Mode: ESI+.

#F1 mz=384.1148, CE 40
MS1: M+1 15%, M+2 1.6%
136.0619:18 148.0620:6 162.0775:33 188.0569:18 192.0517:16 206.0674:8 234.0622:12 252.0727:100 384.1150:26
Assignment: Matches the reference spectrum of S-N6-succinyladenosine. Formula C14H17N5O8, ion [M+H]+, structure O=C(O)CC(Nc1ncnc2c1ncn2C1OC(CO)C(O)C1O)C(=O)O. Class: Nucleosides, nucleotides, and analogues > Purine nucleosides. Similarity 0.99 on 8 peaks. RT 190 s.

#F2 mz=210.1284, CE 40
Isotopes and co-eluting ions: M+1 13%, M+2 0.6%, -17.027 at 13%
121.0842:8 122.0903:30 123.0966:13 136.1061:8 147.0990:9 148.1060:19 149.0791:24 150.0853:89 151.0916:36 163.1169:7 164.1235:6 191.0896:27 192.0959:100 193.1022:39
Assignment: No annotation. RT 195 s.

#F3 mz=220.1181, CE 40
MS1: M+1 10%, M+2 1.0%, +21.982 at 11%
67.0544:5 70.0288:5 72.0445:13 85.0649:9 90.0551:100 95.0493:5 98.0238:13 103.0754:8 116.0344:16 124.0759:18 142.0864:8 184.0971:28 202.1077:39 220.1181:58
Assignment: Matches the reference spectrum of pantothenic acid. Formula C9H17NO5, ion [M+H]+, structure CC(C)(CO)C(O)C(=O)NCCC(=O)O. RT 183 s.

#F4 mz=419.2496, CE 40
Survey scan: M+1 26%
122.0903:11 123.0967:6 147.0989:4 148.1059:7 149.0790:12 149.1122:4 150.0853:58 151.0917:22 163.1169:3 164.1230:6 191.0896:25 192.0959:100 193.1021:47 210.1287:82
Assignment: Not annotated. RT 195 s.

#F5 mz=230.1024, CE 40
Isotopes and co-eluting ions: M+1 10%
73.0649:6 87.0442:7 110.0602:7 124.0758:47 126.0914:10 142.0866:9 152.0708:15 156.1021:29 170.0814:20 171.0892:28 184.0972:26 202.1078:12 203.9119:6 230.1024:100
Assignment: Composition C10H16NO5+; not identified further. RT 177 s.

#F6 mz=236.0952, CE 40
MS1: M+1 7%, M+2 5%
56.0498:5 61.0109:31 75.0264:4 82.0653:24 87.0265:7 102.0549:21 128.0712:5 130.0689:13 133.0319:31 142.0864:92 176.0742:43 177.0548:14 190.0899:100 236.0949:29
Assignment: Main product ions: 190.0899 C8H16NO2S+, 176.0742 C7H14NO2S+, 142.0864 C7H12NO2+, 61.0109 C2H5S+. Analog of N-lactoyl-Methionine (CSCCC(NC(=O)C(C)O)C(=O)O); mass difference +14.0157, +CH2. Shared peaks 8, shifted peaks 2. That gives C9H17NO4S ([M+H]+). Most simply one more CH2 (methylated form or homolog), position undetermined. The link is tentative. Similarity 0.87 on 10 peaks. RT 176 s.

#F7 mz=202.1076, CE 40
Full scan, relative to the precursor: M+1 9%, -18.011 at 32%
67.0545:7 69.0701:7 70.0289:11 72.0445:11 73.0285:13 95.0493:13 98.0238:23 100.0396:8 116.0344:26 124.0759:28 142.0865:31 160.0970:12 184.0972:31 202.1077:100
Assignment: Fragments: 184.0972 C9H14NO3+, 142.0865 C7H12NO2+, 124.0759 C7H10NO+, 116.0344 C4H6NO3+. Composition C9H16NO4+; not identified further. Likely class: Organooxygen compounds. RT 183 s.

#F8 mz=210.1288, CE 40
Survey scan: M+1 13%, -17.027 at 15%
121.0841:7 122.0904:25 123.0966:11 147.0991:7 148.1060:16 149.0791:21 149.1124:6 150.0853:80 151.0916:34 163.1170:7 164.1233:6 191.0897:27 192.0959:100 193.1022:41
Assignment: No annotation. RT 191 s.

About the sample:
Species: Mus musculus
Mass spectrometer: Thermo Q Exactive HF hybrid Orbitrap
Method: positive mode, BEH C18
Genotype: wild type
Time: 2 days
Material: brown adipose tissue
Treatment: room temperature control 23 C
Project: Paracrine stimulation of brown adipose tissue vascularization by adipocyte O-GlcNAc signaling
